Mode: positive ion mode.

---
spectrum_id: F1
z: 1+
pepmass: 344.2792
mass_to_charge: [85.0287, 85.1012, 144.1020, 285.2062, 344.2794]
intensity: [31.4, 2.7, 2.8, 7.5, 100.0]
annotation: ["C4H5O2+", "C6H13+", "C7H14NO2+", "C16H29O4+ loss of C3H9N", "precursor"]
Annotation: The ion is C19H38NO4+. Observed at 8.1 min.

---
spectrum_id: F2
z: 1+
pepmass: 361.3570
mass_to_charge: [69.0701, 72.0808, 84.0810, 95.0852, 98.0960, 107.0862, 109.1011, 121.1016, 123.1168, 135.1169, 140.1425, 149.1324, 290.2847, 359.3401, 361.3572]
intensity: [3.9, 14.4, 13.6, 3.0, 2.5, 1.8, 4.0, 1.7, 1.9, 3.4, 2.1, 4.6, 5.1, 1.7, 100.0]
annotation: ["C5H9+", "C4H10N+", "C5H10N+", "C7H11+", "C6H12N+", "C8H11+", "C8H13+", "C9H13+", "C9H15+", "C10H15+", "C9H18N+", "C11H17+", "C20H36N+ loss of C4H9N", null, "precursor"]
Annotation: Ion C24H45N2+, likely [M+H]+ of C24H44N2; structure open. Observed at 8.2 min.

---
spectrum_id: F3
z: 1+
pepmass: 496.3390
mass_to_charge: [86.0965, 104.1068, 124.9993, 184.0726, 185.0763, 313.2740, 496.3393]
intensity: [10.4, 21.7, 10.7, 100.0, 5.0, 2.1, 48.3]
annotation: ["C5H12N+", "C5H14NO+", "C2H6O4P+", "C5H15NO4P+", null, null, "precursor"]
Annotation: Lipid: LPC 16:0 (C24H50NO7P, [M+H]+). Observed at 9.3 min.

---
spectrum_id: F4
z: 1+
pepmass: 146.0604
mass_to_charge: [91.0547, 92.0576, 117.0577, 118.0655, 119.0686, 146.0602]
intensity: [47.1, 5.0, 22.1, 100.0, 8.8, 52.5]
annotation: ["C7H7+ loss of C2HNO", null, "C8H7N+•", "C8H8N+ loss of CO", null, "precursor"]
Annotation: The ion is C9H8NO+. Observed at 5.2 min.

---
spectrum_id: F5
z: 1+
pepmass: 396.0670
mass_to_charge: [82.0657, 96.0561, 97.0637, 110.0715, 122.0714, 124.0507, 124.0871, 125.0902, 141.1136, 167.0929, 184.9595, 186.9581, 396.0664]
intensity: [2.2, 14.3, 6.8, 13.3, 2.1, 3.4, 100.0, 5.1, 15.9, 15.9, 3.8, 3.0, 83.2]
annotation: [null, "C4H6N3+", null, "C5H8N3+", null, null, "C6H10N3+", null, "C6H13N4+", "C7H11N4O+", null, null, "precursor"]
Annotation: Ion C15H19BrN5O3+, likely [M+H]+ of C15H18BrN5O3; structure open. Observed at 5.2 min.
Ranked candidates for C15H18BrN5O3 [M+H]+: 0.22 N=c1[nH]cc(CCCNC(=O)C(Cc2ccc(O)c(Br)c2)=NO)[nH]1 (in silico); 0.78 none of these

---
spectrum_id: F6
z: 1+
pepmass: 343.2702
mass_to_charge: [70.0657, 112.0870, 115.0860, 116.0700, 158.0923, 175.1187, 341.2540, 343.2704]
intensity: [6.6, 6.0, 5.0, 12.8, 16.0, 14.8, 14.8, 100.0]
annotation: ["C4H8N+", "C5H10N3+", "C5H11N2O+", "C5H10NO2+", "C6H12N3O2+", "C6H15N4O2+", null, "precursor"]
Annotation: Ion C17H35N4O3+, likely [M+H]+ of C17H34N4O3; structure open. Class: Carboxylic acids and derivatives. Observed at 7.1 min.

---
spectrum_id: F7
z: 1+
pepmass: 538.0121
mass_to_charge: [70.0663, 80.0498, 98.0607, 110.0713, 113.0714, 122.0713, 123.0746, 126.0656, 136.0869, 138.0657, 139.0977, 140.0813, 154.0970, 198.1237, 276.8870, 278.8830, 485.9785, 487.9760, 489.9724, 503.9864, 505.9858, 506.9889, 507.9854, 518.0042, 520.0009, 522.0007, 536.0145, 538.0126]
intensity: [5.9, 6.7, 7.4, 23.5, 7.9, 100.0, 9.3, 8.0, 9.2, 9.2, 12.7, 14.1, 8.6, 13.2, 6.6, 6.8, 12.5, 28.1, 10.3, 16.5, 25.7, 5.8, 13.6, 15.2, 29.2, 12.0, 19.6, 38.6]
annotation: [null, null, "C5H8NO+", "C5H8N3+", "C5H9N2O+", "C6H8N3+", null, "C5H8N3O+", "C7H10N3+", "C6H8N3O+", null, "C6H10N3O+", null, null, null, null, null, "C17H8BrFN7O5+ loss of CH6O2", "C16H9BrN7O7+ loss of C2H5F", null, "C17H10BrFN7O6+ loss of CH4O", null, null, "C18H13BrN7O7+ loss of HF", "C18H12BrFN7O6+ loss of H2O", null, null, "precursor"]
Annotation: Precursor ion composition C18H14BrFN7O7+; no structure assigned. Observed at 6.7 min.

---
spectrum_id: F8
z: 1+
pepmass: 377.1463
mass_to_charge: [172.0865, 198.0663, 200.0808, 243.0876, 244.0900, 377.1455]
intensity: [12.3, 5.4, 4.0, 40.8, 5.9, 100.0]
annotation: ["C10H10N3+", "C11H8N3O+", "C11H10N3O+", "C12H11N4O2+ (piece *n1c2nc(=O)[nH]c(=O)c-2nc2cc(C)c(C)cc21)", null, "precursor"]
Annotation: Riboflavin, Cc1cc2nc3c(=O)[nH]c(=O)nc-3n(CC(O)C(O)C(O)CO)c2cc1C; C17H20N4O6, [M+H]+. No standard was run. Class: Pteridines and derivatives. Observed at 4.7 min.
Ranked candidates for C17H20N4O6 [M+H]+: 0.95 Riboflavin, Cc1cc2nc3c(=O)[nH]c(=O)nc-3n(CC(O)C(O)C(O)CO)c2cc1C; 0.05 none of these

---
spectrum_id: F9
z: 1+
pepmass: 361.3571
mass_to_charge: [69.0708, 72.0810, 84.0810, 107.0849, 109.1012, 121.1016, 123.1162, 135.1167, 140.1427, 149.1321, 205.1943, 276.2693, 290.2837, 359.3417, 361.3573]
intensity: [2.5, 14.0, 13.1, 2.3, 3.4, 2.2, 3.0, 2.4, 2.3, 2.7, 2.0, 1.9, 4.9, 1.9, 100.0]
annotation: ["C5H9+", "C4H10N+", "C5H10N+", "C8H11+", "C8H13+", "C9H13+", "C9H15+", "C10H15+", "C9H18N+", "C11H17+", "C15H25+", "C19H34N+ loss of C5H11N", "C20H36N+ loss of C4H9N", null, "precursor"]
Annotation: The ion is C24H45N2+. Observed at 8.1 min.

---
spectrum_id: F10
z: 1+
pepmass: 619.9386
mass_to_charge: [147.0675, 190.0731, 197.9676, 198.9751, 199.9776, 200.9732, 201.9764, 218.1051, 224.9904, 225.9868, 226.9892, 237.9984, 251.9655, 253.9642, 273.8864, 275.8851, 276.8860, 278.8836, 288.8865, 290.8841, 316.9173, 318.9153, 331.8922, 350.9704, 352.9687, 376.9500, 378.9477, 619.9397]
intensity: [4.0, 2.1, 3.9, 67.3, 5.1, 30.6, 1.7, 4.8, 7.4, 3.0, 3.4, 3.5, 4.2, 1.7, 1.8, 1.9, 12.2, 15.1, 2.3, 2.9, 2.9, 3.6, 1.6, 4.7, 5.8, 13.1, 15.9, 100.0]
annotation: [null, null, null, "C8H8BrO+", null, null, null, null, "C10H10BrO+", "C9H9BrNO+", null, null, "C10H7BrNO2+", null, null, null, null, null, null, null, null, null, null, "C11H17Br2N2O+", null, "C12H15Br2N2O2+", null, "precursor"]
Annotation: Ion C21H25Br3N3O4+, likely [M+H]+ of C21H24Br3N3O4; structure open. Observed at 7.2 min.
Ranked candidates for C21H24Br3N3O4 [M+H]+: 0.47 COc1ccc(CC(=NO)C(=O)NCCc2cc(Br)c(OCCCN)c(Br)c2)cc1Br; 0.18 COc1ccc(CC(=NO)C(=O)NCCCOc2c(Br)cc(CCN)cc2Br)cc1Br; 0.35 none of these

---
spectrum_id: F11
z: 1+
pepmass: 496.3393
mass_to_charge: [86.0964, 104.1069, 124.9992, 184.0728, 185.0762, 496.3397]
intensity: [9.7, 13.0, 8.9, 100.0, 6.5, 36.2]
annotation: ["C5H12N+", "C5H14NO+", "C2H6O4P+", "C5H15NO4P+", null, "precursor"]
Annotation: LPC 16:0, C24H50NO7P, [M+H]+; lysophosphatidylcholine by its class-specific fragments. Observed at 9.3 min.

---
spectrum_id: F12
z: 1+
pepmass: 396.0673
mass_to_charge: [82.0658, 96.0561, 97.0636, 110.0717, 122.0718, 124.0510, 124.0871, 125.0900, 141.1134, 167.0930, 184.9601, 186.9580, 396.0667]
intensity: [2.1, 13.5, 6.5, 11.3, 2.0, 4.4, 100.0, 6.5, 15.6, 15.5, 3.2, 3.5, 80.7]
annotation: [null, "C4H6N3+", null, "C5H8N3+", null, "C5H6N3O+", "C6H10N3+", null, "C6H13N4+", "C7H11N4O+", null, null, "precursor"]
Annotation: Ion C15H19BrN5O3+, likely [M+H]+ of C15H18BrN5O3; structure open. Observed at 5.2 min.
Ranked candidates for C15H18BrN5O3 [M+H]+: 0.22 N=c1[nH]cc(CCCNC(=O)C(Cc2ccc(O)c(Br)c2)=NO)[nH]1 (in silico); 0.78 none of these

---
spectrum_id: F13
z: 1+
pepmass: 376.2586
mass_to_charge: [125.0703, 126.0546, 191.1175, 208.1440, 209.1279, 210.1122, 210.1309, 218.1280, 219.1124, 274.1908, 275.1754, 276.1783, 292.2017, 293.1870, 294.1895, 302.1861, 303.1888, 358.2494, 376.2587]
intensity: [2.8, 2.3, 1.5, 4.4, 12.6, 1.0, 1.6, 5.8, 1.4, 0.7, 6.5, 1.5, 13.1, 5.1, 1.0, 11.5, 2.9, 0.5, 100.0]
annotation: ["C6H9N2O+", "C6H8NO2+", "C11H15N2O+", "C11H18N3O+", "C11H17N2O2+", "C11H16NO3+", null, "C12H16N3O+", "C12H15N2O2+", "C16H24N3O+", "C16H23N2O2+", null, "C16H26N3O2+ loss of C5H8O", null, null, "C17H24N3O2+ loss of C4H10O", null, "C21H32N3O2+ loss of H2O", "precursor"]
Annotation: The ion is C21H34N3O3+. Class: Benzene and substituted derivatives. Observed at 8.2 min.

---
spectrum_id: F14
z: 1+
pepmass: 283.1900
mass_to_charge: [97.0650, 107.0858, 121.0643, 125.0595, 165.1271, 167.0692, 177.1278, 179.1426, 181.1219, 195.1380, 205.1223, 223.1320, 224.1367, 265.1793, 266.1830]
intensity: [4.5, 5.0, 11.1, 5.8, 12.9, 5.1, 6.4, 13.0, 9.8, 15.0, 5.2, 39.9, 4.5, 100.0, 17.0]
annotation: ["C6H9O+", "C8H11+", "C8H9O+", "C7H9O2+", "C11H17O+", "C9H11O3+", "C12H17O+", "C12H19O+", "C11H17O2+", "C12H19O2+ loss of C4H8O2", "C13H17O2+ loss of C3H10O2", "C13H19O3+ loss of C3H8O", null, "C16H25O3+ loss of H2O", null]
Annotation: Ion C16H27O4+, likely [M+H]+ of C16H26O4; structure open. Observed at 9.6 min.

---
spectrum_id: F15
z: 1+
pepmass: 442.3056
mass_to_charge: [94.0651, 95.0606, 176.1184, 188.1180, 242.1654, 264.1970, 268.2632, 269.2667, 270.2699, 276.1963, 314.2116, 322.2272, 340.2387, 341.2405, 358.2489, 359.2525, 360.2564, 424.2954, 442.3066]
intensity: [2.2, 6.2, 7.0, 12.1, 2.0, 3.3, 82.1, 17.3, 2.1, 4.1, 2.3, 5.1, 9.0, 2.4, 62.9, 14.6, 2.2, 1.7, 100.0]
annotation: [null, "C5H7N2+", "C10H14N3+", "C11H14N3+", null, null, "C17H34NO+", null, null, "C17H26NO2+", null, "C21H28N3+", "C21H30N3O+", null, "C21H32N3O2+ loss of C5H8O", null, null, null, "precursor"]
Annotation: The ion is C26H40N3O3+. Observed at 8.4 min.

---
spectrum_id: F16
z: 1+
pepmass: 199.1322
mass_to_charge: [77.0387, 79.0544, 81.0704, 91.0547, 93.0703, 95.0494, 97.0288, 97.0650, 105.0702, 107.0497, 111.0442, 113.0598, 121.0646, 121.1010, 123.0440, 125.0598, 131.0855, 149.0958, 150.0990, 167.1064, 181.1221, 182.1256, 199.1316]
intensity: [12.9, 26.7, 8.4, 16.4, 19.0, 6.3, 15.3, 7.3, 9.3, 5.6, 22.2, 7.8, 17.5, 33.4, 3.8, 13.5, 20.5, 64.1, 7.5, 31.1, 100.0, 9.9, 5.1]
annotation: ["C6H5+", "C6H7+", "C6H9+", "C7H7+", "C7H9+", "C6H7O+", "C5H5O2+", "C6H9O+", "C8H9+ loss of C3H10O3", "C7H7O+ loss of C4H12O2", "C6H7O2+ loss of C5H12O", "C6H9O2+ loss of C5H10O", "C8H9O+ loss of C3H10O2", "C9H13+ loss of C2H6O3", null, "C7H9O2+ loss of C4H10O", "C10H11+ loss of CH8O3", "C10H13O+ loss of CH6O2", null, "C10H15O2+ loss of CH4O", "C11H17O2+ loss of H2O", null, "precursor"]
Annotation: The ion is C11H19O3+. Observed at 8.5 min.

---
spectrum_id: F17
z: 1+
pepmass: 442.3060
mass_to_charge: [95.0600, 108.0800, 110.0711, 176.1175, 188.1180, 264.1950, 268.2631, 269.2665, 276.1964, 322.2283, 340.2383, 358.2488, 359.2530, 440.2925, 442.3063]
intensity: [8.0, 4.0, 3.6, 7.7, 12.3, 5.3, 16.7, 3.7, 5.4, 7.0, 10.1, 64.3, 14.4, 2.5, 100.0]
annotation: ["C5H7N2+", "C7H10N+", "C5H8N3+", "C10H14N3+", "C11H14N3+", "C16H26NO2+", "C17H34NO+", null, "C17H26NO2+", "C21H28N3+", "C21H30N3O+", "C21H32N3O2+ loss of C5H8O", null, null, "precursor"]
Annotation: The ion is C26H40N3O3+. Observed at 8.4 min.

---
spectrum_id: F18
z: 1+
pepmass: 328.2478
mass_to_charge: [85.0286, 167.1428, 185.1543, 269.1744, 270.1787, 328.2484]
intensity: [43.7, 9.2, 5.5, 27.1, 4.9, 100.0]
annotation: ["C4H5O2+", "C11H19O+", "C11H21O2+", "C15H25O4+ loss of C3H9N", null, "precursor"]
Annotation: The ion is C18H34NO4+. Observed at 7.4 min.

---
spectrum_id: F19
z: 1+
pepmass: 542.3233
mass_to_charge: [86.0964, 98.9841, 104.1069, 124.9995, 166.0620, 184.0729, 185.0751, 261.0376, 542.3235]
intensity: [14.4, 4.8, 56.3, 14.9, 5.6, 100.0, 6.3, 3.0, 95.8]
annotation: ["C5H12N+", "H4O4P+", "C5H14NO+", "C2H6O4P+", "C5H13NO3P+", "C5H15NO4P+", null, null, "precursor"]
Annotation: [M+H]+ of LPC 20:5, C28H48NO7P (rule-based lipid annotation). Observed at 8.8 min.

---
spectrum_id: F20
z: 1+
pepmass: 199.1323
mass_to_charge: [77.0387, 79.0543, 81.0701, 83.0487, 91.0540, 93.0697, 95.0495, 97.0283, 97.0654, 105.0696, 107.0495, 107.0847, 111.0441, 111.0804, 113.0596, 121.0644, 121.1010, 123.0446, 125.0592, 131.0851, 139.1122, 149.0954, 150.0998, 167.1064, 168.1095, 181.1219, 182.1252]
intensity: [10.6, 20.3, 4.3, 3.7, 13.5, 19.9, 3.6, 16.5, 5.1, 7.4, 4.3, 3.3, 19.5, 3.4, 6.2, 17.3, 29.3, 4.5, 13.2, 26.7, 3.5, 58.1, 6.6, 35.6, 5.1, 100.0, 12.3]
annotation: ["C6H5+", "C6H7+", "C6H9+", null, "C7H7+", "C7H9+", null, "C5H5O2+", "C6H9O+", "C8H9+ loss of C3H10O3", "C7H7O+ loss of C4H12O2", null, "C6H7O2+ loss of C5H12O", null, "C6H9O2+ loss of C5H10O", "C8H9O+ loss of C3H10O2", "C9H13+ loss of C2H6O3", null, "C7H9O2+ loss of C4H10O", "C10H11+ loss of CH8O3", null, "C10H13O+ loss of CH6O2", null, "C10H15O2+ loss of CH4O", null, "C11H17O2+ loss of H2O", null]
Annotation: Ion C11H19O3+, likely [M+H]+ of C11H18O3; structure open. Observed at 8.5 min.

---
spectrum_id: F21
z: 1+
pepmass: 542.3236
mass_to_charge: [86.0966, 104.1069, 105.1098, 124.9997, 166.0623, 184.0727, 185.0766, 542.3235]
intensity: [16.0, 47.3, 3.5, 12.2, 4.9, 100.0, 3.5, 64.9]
annotation: ["C5H12N+", "C5H14NO+", null, "C2H6O4P+", "C5H13NO3P+", "C5H15NO4P+", null, "precursor"]
Annotation: Lipid: LPC 20:5 (C28H48NO7P, [M+H]+). Observed at 8.9 min.

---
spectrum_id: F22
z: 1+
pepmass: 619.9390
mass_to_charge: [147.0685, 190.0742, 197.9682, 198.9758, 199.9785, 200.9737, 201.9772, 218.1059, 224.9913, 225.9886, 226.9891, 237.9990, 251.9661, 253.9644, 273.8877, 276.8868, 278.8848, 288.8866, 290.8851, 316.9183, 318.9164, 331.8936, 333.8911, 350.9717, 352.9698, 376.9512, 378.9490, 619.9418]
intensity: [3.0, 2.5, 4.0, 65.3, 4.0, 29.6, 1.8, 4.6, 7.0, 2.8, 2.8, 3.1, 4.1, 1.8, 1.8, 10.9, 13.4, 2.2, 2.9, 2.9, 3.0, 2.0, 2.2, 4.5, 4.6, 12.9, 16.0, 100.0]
annotation: [null, null, null, "C8H8BrO+", null, null, null, null, "C10H10BrO+", null, null, null, "C10H7BrNO2+", null, null, null, null, null, null, null, null, null, null, null, null, null, null, "precursor"]
Annotation: Ion C21H25Br3N3O4+, likely [M+H]+ of C21H24Br3N3O4; structure open. Observed at 7.2 min.
Ranked candidates for C21H24Br3N3O4 [M+H]+: 0.47 COc1ccc(CC(=NO)C(=O)NCCc2cc(Br)c(OCCCN)c(Br)c2)cc1Br; 0.18 COc1ccc(CC(=NO)C(=O)NCCCOc2c(Br)cc(CCN)cc2Br)cc1Br; 0.35 none of these

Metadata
Species: Pseudoceratina (sponge)
Study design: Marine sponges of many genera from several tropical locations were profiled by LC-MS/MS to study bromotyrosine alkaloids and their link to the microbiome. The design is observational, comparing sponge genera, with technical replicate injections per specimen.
This injection: method: C18 reversed phase, positive ESI, Bruker ImpactII Qq-TOF; extract: dichloromethane-methanol (1:1); material: frozen sponge tissue
Study: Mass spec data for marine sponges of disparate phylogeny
Keywords: Marine sponge, Natural products
